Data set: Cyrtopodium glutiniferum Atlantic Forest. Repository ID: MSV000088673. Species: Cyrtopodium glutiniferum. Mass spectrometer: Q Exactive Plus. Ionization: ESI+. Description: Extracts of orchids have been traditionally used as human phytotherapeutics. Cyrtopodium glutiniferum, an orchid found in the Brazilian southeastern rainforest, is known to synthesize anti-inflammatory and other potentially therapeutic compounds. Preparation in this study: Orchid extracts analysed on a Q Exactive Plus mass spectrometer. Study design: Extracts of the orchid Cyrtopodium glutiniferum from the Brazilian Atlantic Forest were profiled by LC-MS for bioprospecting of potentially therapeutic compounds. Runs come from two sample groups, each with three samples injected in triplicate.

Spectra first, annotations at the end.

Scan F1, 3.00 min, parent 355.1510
70.0660/11 (C4H8N+)
74.0608/15 (C3H8NO+)
84.0451/31 (C4H6NO+)
84.0813/7 (C5H10N+)
97.0289/7 (C5H5O2+)
102.0556/18 (C4H8NO2+)
107.0497/100 (C7H7O+)
120.0660/53 (C4H10NO3+)
127.0395/9 (C6H7O3+)
128.0708/6 (C6H10NO2+)
130.0503/10 (C5H8NO3+)
140.0709/11 (C7H10NO2+)
213.0872/16 (C9H13N2O4+)
231.0982/68 (C9H15N2O5+)
232.1005/8
249.1084/29 (C9H17N2O6+)
337.1400/8 (C16H21N2O6+ (H2O lost))
355.1511/30 (precursor)
Scan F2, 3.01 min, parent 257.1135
70.0658/21 (C4H8N+)
84.0813/17 (C5H10N+)
98.0605/21 (C5H8NO+)
107.0498/38 (C7H7O+)
121.0653/87 (C8H9O+)
138.0553/40 (C7H8NO2+)
143.0579/19
152.0568/100 (C4H10NO5+)
152.0706/30 (C8H10NO2+)
153.0547/21 (C8H9O3+)
157.0109/17
166.0862/26 (C9H12NO2+ (C2H5NO3 lost))
187.0392/34
194.0813/27 (C10H12NO3+ (CH5NO2 lost))
212.0914/24
222.0763/17 (C11H12NO4+ (H2O + NH3 lost))
239.1033/25 (C11H15N2O4+ (H2O lost))
240.0849/54
Scan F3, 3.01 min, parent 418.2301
71.0861/25 (C5H11+)
74.0606/23 (C3H8NO+)
83.0611/55 (C4H7N2+)
84.0450/70 (C4H6NO+)
86.0971/100 (C5H12N+)
107.0494/33 (C7H7O+)
120.0660/33 (C4H10NO3+)
129.0664/67 (C5H9N2O2+)
149.0237/32 (C8H5O3+)
159.0771/46 (C6H11N2O3+)
177.0875/33 (C6H13N2O4+)
196.1449/78 (C10H18N3O+)
197.1291/60 (C10H17N2O2+)
214.1555/38 (C10H20N3O2+)
242.1498/32
383.1945/35 (C17H27N4O6+ (H2O + NH3 lost))
400.2219/52 (C17H30N5O6+ (H2O lost))
418.2338/38 (precursor)
Scan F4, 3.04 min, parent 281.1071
81.0454/9 (C4H5N2+)
122.0717/25 (C6H8N3+)
123.0795/100 (C6H9N3+•)
124.0833/6
165.0774/7 (C7H9N4O+)
281.1071/90 (precursor)
Scan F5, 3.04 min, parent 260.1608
83.0611/70 (C4H7N2+)
84.0451/87 (C4H6NO+)
85.0485/5
86.0971/83 (C5H12N+)
87.1003/5
101.0715/13 (C4H9N2O+)
107.0497/10 (C7H7O+)
129.0659/6 (C5H9N2O2+)
132.1023/52 (C6H14NO2+)
154.0727/10
196.1452/12 (C10H18N3O+ (CH2O2 + H2O lost))
197.1288/44 (C10H17N2O2+ (CH5NO2 lost))
198.1320/7
242.1505/100 (C11H20N3O3+ (H2O lost))
243.1344/52 (C11H19N2O4+ (NH3 lost))
243.1546/15
244.1371/9
260.1628/6 (precursor)

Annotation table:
F1 (355.1510): Ion C16H23N2O7+, likely [M+H]+ of C16H22N2O7; structure open.
F2 (257.1135): The ion is C11H17N2O5+.
F3 (418.2301): Ion C17H32N5O7+, likely [M+H]+ of C17H31N5O7; structure open. Class: Polypeptides.
F4 (281.1071): Ion C12H17N4O2S+, likely [M+H]+ of C12H16N4O2S; structure open.
Chance of each structure for C12H16N4O2S [M+H]+: Cc1ncc(Cn2c(C)c(CCO)sc2=O)c(N)n1, p=62%; other, p=38%
F5 (260.1608): Ion C11H22N3O4+, likely [M+H]+ of C11H21N3O4; structure open. Class: Carboxylic acids and derivatives.
Chance of each structure for C11H21N3O4 [M+H]+: Gln-Ile, CCC(C)C(NC(=O)C(N)CCC(N)=O)C(=O)O, p=10%; Gln-Leu, CC(C)CC(NC(=O)C(N)CCC(N)=O)C(=O)O, p=6%; other, p=84%
